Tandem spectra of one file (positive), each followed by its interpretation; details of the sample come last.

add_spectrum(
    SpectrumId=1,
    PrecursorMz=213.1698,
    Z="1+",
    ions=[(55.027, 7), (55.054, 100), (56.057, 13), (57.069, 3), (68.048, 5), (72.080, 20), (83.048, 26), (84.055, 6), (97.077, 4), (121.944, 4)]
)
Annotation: C10H21N4O+; most likely C10H20N4O as [M+H]+. No structure assigned. Elutes at 0.7 min.
Annotated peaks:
  97.077 C5H9N2+
  84.055 C3H6N3+
  83.048 C5H7O+
  72.080 C4H10N+
  68.048 C4H6N+
  55.054 C4H7+
Ranked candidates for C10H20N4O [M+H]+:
  CC(C)=CC(=O)NCCCCNC(=N)N (in silico): 0.13
  CC=C(C)C(=O)NCCCCNC(=N)N (in silico): 0.09
  not listed: 0.78

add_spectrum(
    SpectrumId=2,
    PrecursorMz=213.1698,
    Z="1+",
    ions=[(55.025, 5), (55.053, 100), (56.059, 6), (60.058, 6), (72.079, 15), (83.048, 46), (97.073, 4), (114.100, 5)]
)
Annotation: C10H21N4O+; most likely C10H20N4O as [M+H]+. No structure assigned. Elutes at 0.7 min.
Annotated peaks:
  83.048 C5H7O+
  55.053 C4H7+
Ranked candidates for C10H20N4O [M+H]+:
  CC(C)=CC(=O)NCCCCNC(=N)N (in silico): 0.13
  CC=C(C)C(=O)NCCCCNC(=N)N (in silico): 0.09
  not listed: 0.78

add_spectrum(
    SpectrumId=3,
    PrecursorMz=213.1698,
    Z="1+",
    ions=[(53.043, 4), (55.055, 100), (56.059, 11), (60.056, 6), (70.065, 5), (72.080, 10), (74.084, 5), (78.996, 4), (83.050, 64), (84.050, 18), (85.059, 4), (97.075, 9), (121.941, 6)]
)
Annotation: C10H21N4O+; most likely C10H20N4O as [M+H]+. No structure assigned. Elutes at 0.7 min.
Annotated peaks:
  97.075 C5H9N2+
  83.050 C5H7O+
  72.080 C4H10N+
  70.065 C4H8N+
  55.055 C4H7+
Ranked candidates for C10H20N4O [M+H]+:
  CC(C)=CC(=O)NCCCCNC(=N)N (in silico): 0.13
  CC=C(C)C(=O)NCCCCNC(=N)N (in silico): 0.09
  not listed: 0.78

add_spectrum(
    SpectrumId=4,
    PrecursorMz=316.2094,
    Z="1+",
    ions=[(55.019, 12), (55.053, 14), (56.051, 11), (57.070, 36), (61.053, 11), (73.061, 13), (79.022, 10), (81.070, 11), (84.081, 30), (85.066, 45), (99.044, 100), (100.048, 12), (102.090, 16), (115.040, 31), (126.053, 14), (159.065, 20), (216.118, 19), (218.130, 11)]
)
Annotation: C16H30NO5+; most likely C16H29NO5 as [M+H]+. No structure assigned. Elutes at 0.8 min.
Annotated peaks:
  159.065 C7H11O4+
  102.090 C5H12NO+
  99.044 C5H7O2+
  85.066 C5H9O+
  84.081 C5H10N+
  81.070 C6H9+
  57.070 C4H9+
  55.053 C4H7+
  55.019 C3H3O+
Ranked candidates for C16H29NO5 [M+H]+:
  COC(=O)CCC(=O)OCCN1C(C)(C)CC(O)CC1(C)C: 0.49
  C=C(CC(=O)OC)OOCCN1C(C)(C)CC(O)CC1(C)C: 0.15
  COC(=O)CCC(=O)OCCN1C(C)(C)CCC(O)C1(C)C: 0.06
  not listed: 0.30

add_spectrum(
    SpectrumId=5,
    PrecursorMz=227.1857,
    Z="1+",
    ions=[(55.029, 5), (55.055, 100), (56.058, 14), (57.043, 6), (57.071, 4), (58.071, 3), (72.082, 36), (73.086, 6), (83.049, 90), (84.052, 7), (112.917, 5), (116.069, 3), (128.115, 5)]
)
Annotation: C11H23N4O+; most likely C11H22N4O as [M+H]+. No structure assigned. Elutes at 0.8 min.
Annotated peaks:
  83.049 C5H7O+
  72.082 C4H10N+
  57.043 C2H5N2+
  55.055 C4H7+
  55.029 C2H3N2+

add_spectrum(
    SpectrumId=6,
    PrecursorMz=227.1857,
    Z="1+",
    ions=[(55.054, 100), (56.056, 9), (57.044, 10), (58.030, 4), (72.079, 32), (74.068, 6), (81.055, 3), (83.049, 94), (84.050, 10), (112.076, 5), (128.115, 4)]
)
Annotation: C11H23N4O+; most likely C11H22N4O as [M+H]+. No structure assigned. Elutes at 0.8 min.
Annotated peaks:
  112.076 C6H10NO+
  83.049 C5H7O+
  72.079 C4H10N+
  57.044 C2H5N2+
  55.054 C4H7+

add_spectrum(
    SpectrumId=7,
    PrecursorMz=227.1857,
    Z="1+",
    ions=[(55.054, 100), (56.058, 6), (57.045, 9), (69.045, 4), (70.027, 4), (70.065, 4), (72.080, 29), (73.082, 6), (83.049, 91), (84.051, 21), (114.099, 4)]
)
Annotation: C11H23N4O+; most likely C11H22N4O as [M+H]+. No structure assigned. Elutes at 0.8 min.
Annotated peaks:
  83.049 C5H7O+
  72.080 C4H10N+
  70.065 C4H8N+
  57.045 C2H5N2+
  55.054 C4H7+

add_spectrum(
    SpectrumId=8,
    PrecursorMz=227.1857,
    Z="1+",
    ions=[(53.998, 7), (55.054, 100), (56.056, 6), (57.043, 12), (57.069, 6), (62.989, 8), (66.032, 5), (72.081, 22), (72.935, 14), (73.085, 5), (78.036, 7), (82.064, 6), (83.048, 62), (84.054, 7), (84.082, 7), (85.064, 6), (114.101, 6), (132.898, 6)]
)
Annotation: C11H23N4O+; most likely C11H22N4O as [M+H]+. No structure assigned. Elutes at 0.9 min.
Annotated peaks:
  114.101 C5H12N3+
  85.064 C5H9O+
  84.082 C5H10N+
  82.064 C5H8N+
  72.081 C4H10N+
  57.069 C4H9+
  55.054 C4H7+
  53.998 C2NO+

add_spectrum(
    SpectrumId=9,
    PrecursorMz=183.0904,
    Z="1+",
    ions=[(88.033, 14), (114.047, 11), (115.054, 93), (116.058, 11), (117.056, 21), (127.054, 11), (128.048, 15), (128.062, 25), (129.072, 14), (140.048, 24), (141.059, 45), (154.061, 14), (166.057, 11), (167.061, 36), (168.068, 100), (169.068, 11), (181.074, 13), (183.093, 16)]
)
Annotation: C12H11N2+; most likely C12H10N2 as [M+H]+. No structure assigned. Class: Harmala alkaloids. Elutes at 1.0 min.
Annotated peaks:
  183.093 C12H11N2+ (precursor)
  167.061 C11H7N2+ (CH4 lost)
  140.048 C10H6N+ (C2H5N lost)
  128.048 C9H6N+ (C3H5N lost)
  127.054 C10H7+ (C2H4N2 lost)
  115.054 C9H7+ (C3H4N2 lost)
Ranked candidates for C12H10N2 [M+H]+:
  Harman, Cc1nccc2c1[nH]c1ccccc12: 0.32
  not listed: 0.68

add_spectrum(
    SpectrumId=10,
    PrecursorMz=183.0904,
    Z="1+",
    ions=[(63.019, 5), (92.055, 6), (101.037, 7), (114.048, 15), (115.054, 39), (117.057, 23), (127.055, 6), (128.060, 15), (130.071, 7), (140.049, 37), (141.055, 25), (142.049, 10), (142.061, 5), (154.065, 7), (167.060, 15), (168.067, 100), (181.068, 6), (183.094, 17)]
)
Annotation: C12H11N2+; most likely C12H10N2 as [M+H]+. No structure assigned. Class: Harmala alkaloids. Elutes at 1.1 min.
Annotated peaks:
  167.060 C11H7N2+ (CH4 lost)
  154.065 C11H8N+ (CH3N lost)
  140.049 C10H6N+ (C2H5N lost)
  127.055 C10H7+ (C2H4N2 lost)
  115.054 C9H7+ (C3H4N2 lost)
  101.037 C8H5+ (C4H6N2 lost)
Ranked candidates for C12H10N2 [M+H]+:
  Harman, Cc1nccc2c1[nH]c1ccccc12: 0.32
  not listed: 0.68

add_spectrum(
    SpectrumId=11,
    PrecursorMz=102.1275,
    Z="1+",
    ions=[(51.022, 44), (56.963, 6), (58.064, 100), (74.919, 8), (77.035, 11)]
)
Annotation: C6H16N+; most likely C6H15N as [M+H]+. No structure assigned. Class: Organonitrogen compounds. Elutes at 1.8 min.
Annotated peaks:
  58.064 C3H8N+ (C3H8 lost)
Ranked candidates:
  Triethylamine, CCN(CC)CC as [M+H]+: 0.40
  trimethyl(propyl)azanium, CCC[N+](C)(C)C as [M]+: 0.22
  N,N-dimethylbutylamine, CCCCN(C)C as [M+H]+: 0.05
  diethyl(dimethyl)azanium, CC[N+](C)(C)CC as [M]+: 0.04
  not listed: 0.29

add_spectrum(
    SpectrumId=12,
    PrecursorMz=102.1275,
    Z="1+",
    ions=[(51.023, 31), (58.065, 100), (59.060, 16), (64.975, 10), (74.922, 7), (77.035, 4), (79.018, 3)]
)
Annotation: C6H16N+; most likely C6H15N as [M+H]+. No structure assigned. Class: Organonitrogen compounds. Elutes at 2.0 min.
Annotated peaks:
  58.065 C3H8N+ (C3H8 lost)
Ranked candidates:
  Triethylamine, CCN(CC)CC as [M+H]+: 0.40
  trimethyl(propyl)azanium, CCC[N+](C)(C)C as [M]+: 0.22
  N,N-dimethylbutylamine, CCCCN(C)C as [M+H]+: 0.05
  diethyl(dimethyl)azanium, CC[N+](C)(C)CC as [M]+: 0.04
  not listed: 0.29

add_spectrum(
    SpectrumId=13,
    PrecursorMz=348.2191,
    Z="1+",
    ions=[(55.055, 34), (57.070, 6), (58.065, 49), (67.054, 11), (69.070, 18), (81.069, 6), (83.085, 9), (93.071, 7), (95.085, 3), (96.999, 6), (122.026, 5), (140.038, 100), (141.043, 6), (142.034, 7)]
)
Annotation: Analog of FA 14:1 amide of taurine; mass difference +14.0157, +CH2. (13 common, 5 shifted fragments) Formula C17H33NO4S, [M+H]+. The scaffold is a hypothesis. Elutes at 2.1 min.
Annotated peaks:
  140.038 C3H10NO3S+
  122.026 C3H8NO2S+
  95.085 C7H11+
  93.071 C7H9+
  83.085 C6H11+
  81.069 C6H9+
  69.070 C5H9+
  67.054 C5H7+
  57.070 C4H9+
  55.055 C4H7+

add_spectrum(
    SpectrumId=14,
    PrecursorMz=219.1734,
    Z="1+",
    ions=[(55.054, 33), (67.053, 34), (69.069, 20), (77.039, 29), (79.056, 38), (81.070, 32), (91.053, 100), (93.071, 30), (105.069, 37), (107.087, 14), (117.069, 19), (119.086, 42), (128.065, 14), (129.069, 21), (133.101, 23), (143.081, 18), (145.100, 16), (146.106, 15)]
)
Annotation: Composition C15H23O+; not identified further. Elutes at 2.2 min.
Annotated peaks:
  145.100 C11H13+ (C4H10O lost)
  133.101 C10H13+ (C5H10O lost)
  119.086 C9H11+
  117.069 C9H9+
  105.069 C8H9+
  93.071 C7H9+
  91.053 C7H7+
  81.070 C6H9+
  79.056 C6H7+
  77.039 C6H5+
  69.069 C5H9+
  67.053 C5H7+
  55.054 C4H7+

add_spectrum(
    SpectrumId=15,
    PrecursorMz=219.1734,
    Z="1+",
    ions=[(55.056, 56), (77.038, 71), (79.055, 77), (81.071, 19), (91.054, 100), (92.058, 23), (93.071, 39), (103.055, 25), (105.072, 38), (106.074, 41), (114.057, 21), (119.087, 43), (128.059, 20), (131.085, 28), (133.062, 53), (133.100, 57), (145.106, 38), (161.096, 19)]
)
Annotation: Composition C15H23O+; not identified further. Elutes at 2.2 min.
Annotated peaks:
  161.096 C11H13O+ (C4H10 lost)
  133.100 C10H13+ (C5H10O lost)
  131.085 C10H11+ (C5H12O lost)
  119.087 C9H11+
  103.055 C8H7+
  93.071 C7H9+
  91.054 C7H7+
  81.071 C6H9+
  79.055 C6H7+
  77.038 C6H5+
  55.056 C4H7+

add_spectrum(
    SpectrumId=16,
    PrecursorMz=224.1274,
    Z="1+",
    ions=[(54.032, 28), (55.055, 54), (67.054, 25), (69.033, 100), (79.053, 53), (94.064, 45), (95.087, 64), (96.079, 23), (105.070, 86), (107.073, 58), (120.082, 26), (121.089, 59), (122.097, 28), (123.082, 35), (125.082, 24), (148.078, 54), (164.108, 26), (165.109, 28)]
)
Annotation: Composition C12H18NO3+; not identified further. Elutes at 2.2 min.
Annotated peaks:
  122.097 C8H12N+
  120.082 C8H10N+
  105.070 C8H9+
  96.079 C6H10N+
  95.087 C7H11+
  94.064 C6H8N+
  79.053 C6H7+
  69.033 C4H5O+
  67.054 C5H7+
  55.055 C4H7+

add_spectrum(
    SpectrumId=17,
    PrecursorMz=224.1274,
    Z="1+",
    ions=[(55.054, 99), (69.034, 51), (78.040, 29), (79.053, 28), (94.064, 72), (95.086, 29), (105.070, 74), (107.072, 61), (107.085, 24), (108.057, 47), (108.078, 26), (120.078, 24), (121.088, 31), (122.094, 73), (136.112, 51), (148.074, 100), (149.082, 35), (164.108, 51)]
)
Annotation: Composition C12H18NO3+; not identified further. Elutes at 2.2 min.
Annotated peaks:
  164.108 C10H14NO+ (C2H4O2 lost)
  148.074 C9H10NO+ (C3H8O2 lost)
  136.112 C9H14N+ (C3H4O3 lost)
  107.085 C8H11+
  105.070 C8H9+
  95.086 C7H11+
  94.064 C6H8N+
  79.053 C6H7+
  69.034 C4H5O+
  55.054 C4H7+

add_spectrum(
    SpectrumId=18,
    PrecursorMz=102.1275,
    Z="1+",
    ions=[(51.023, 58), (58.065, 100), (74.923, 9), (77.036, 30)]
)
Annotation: C6H16N+; most likely C6H15N as [M+H]+. No structure assigned. Class: Organonitrogen compounds. Elutes at 2.3 min.
Annotated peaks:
  58.065 C3H8N+ (C3H8 lost)
Ranked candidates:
  Triethylamine, CCN(CC)CC as [M+H]+: 0.40
  trimethyl(propyl)azanium, CCC[N+](C)(C)C as [M]+: 0.22
  N,N-dimethylbutylamine, CCCCN(C)C as [M+H]+: 0.05
  diethyl(dimethyl)azanium, CC[N+](C)(C)CC as [M]+: 0.04
  not listed: 0.29

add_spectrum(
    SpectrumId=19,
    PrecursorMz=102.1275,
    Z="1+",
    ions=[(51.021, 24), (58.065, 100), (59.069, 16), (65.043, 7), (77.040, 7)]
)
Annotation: C6H16N+; most likely C6H15N as [M+H]+. No structure assigned. Class: Organonitrogen compounds. Elutes at 2.6 min.
Annotated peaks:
  58.065 C3H8N+ (C3H8 lost)
Ranked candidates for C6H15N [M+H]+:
  Triethylamine, CCN(CC)CC: 0.35
  Dipropylamine, CCCNCCC: 0.11
  1,3-Dimethylbutylamine, CC(C)CC(C)N: 0.08
  N,N-dimethylbutylamine, CCCCN(C)C: 0.08
  not listed: 0.38

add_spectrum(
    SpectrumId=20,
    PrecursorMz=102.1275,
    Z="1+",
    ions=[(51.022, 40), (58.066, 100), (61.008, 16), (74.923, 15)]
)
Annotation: C6H16N+; most likely C6H15N as [M+H]+. No structure assigned. Class: Organonitrogen compounds. Elutes at 2.7 min.
Annotated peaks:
  58.066 C3H8N+ (C3H8 lost)
Ranked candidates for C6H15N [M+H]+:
  Triethylamine, CCN(CC)CC: 0.38
  1,3-Dimethylbutylamine, CC(C)CC(C)N: 0.10
  Dipropylamine, CCCNCCC: 0.10
  N,N-dimethylbutylamine, CCCCN(C)C: 0.08
  not listed: 0.34

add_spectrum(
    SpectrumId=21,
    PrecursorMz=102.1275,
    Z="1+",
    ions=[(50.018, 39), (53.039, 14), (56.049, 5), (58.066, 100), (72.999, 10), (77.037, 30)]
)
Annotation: C6H16N+; most likely C6H15N as [M+H]+. No structure assigned. Class: Organonitrogen compounds. Elutes at 2.8 min.
Annotated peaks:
  58.066 C3H8N+ (C3H8 lost)
Ranked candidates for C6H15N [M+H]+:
  Triethylamine, CCN(CC)CC: 0.43
  N,N-dimethylbutylamine, CCCCN(C)C: 0.08
  1,3-Dimethylbutylamine, CC(C)CC(C)N: 0.08
  not listed: 0.41

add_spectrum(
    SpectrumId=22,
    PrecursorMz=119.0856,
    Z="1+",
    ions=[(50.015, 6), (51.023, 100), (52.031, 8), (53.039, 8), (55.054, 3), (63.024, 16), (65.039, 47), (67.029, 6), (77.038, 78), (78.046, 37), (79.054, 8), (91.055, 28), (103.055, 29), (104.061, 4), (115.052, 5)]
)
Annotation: Composition C9H11+; not identified further. Elutes at 2.8 min.
Annotated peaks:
  103.055 C8H7+ (CH4 lost)
  91.055 C7H7+ (C2H4 lost)
  79.054 C6H7+ (C3H4 lost)
  77.038 C6H5+ (C3H6 lost)
  65.039 C5H5+ (C4H6 lost)
  63.024 C5H3+ (C4H8 lost)
  53.039 C4H5+ (C5H6 lost)
  51.023 C4H3+ (C5H8 lost)

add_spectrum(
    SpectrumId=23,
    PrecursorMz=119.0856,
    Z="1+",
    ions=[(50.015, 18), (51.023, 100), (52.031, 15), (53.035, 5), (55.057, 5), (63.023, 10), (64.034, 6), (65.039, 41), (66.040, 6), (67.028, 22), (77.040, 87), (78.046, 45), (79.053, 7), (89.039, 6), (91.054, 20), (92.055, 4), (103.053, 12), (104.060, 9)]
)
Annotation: Composition C9H11+; not identified further. Elutes at 2.8 min.
Annotated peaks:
  103.053 C8H7+ (CH4 lost)
  91.054 C7H7+ (C2H4 lost)
  89.039 C7H5+ (C2H6 lost)
  79.053 C6H7+ (C3H4 lost)
  77.040 C6H5+ (C3H6 lost)
  65.039 C5H5+ (C4H6 lost)
  63.023 C5H3+ (C4H8 lost)
  51.023 C4H3+ (C5H8 lost)

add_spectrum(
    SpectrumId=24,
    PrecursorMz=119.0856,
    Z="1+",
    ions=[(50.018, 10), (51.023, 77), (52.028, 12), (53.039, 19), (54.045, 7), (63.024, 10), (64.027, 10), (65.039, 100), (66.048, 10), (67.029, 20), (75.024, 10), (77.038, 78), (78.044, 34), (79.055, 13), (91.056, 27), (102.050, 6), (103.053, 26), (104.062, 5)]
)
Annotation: Composition C9H11+; not identified further. Elutes at 2.8 min.
Annotated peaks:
  103.053 C8H7+ (CH4 lost)
  79.055 C6H7+ (C3H4 lost)
  77.038 C6H5+ (C3H6 lost)
  65.039 C5H5+ (C4H6 lost)
  63.024 C5H3+ (C4H8 lost)
  53.039 C4H5+ (C5H6 lost)
  51.023 C4H3+ (C5H8 lost)

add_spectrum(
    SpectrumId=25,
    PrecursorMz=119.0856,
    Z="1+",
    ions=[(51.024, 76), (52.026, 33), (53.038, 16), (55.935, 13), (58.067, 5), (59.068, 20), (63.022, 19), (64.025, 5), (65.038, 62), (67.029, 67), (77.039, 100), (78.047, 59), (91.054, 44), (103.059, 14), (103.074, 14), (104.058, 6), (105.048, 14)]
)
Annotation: Composition C9H11+; not identified further. Elutes at 2.8 min.
Annotated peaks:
  91.054 C7H7+ (C2H4 lost)
  77.039 C6H5+ (C3H6 lost)
  65.038 C5H5+ (C4H6 lost)
  63.022 C5H3+ (C4H8 lost)
  53.038 C4H5+ (C5H6 lost)
  51.024 C4H3+ (C5H8 lost)

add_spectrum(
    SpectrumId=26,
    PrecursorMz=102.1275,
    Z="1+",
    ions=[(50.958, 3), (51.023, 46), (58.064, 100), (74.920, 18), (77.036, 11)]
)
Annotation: C6H16N+; most likely C6H15N as [M+H]+. No structure assigned. Class: Organonitrogen compounds. Elutes at 2.9 min.
Annotated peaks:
  58.064 C3H8N+ (C3H8 lost)
Ranked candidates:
  Triethylamine, CCN(CC)CC as [M+H]+: 0.40
  trimethyl(propyl)azanium, CCC[N+](C)(C)C as [M]+: 0.22
  N,N-dimethylbutylamine, CCCCN(C)C as [M+H]+: 0.05
  diethyl(dimethyl)azanium, CC[N+](C)(C)CC as [M]+: 0.04
  not listed: 0.29

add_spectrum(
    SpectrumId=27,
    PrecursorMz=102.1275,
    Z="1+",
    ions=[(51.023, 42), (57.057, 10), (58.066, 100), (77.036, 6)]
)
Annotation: C6H16N+; most likely C6H15N as [M+H]+. No structure assigned. Class: Organonitrogen compounds. Elutes at 3.1 min.
Annotated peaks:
  58.066 C3H8N+ (C3H8 lost)
Ranked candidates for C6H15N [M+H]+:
  Triethylamine, CCN(CC)CC: 0.38
  1,3-Dimethylbutylamine, CC(C)CC(C)N: 0.11
  Dipropylamine, CCCNCCC: 0.10
  N,N-dimethylbutylamine, CCCCN(C)C: 0.07
  not listed: 0.34

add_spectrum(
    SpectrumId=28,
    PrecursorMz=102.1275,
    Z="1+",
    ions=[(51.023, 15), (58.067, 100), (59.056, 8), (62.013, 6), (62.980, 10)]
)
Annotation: C6H16N+; most likely C6H15N as [M+H]+. No structure assigned. Class: Organonitrogen compounds. Elutes at 3.1 min.
Annotated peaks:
  58.067 C3H8N+ (C3H8 lost)
Ranked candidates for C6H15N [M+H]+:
  Triethylamine, CCN(CC)CC: 0.44
  Dipropylamine, CCCNCCC: 0.08
  1,3-Dimethylbutylamine, CC(C)CC(C)N: 0.08
  N,N-dimethylbutylamine, CCCCN(C)C: 0.06
  not listed: 0.34

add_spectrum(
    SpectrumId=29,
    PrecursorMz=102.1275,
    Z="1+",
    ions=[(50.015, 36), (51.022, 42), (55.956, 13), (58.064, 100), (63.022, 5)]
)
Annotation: C6H16N+; most likely C6H15N as [M+H]+. No structure assigned. Class: Organonitrogen compounds. Elutes at 3.2 min.
Annotated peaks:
  58.064 C3H8N+ (C3H8 lost)
Ranked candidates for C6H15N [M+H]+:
  Triethylamine, CCN(CC)CC: 0.38
  1,3-Dimethylbutylamine, CC(C)CC(C)N: 0.10
  N,N-dimethylbutylamine, CCCCN(C)C: 0.07
  not listed: 0.45

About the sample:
Source given for the study: Marine sponges, algae and tunicates
Study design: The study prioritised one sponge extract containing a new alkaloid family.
Method: UPLC-QTOF MS/MS, Agilent 6545
Extract: n-BuOH partition of EtOH extract
Material: marine sponge n-BuOH extract
Title: Marine Specimens Lab
Accession: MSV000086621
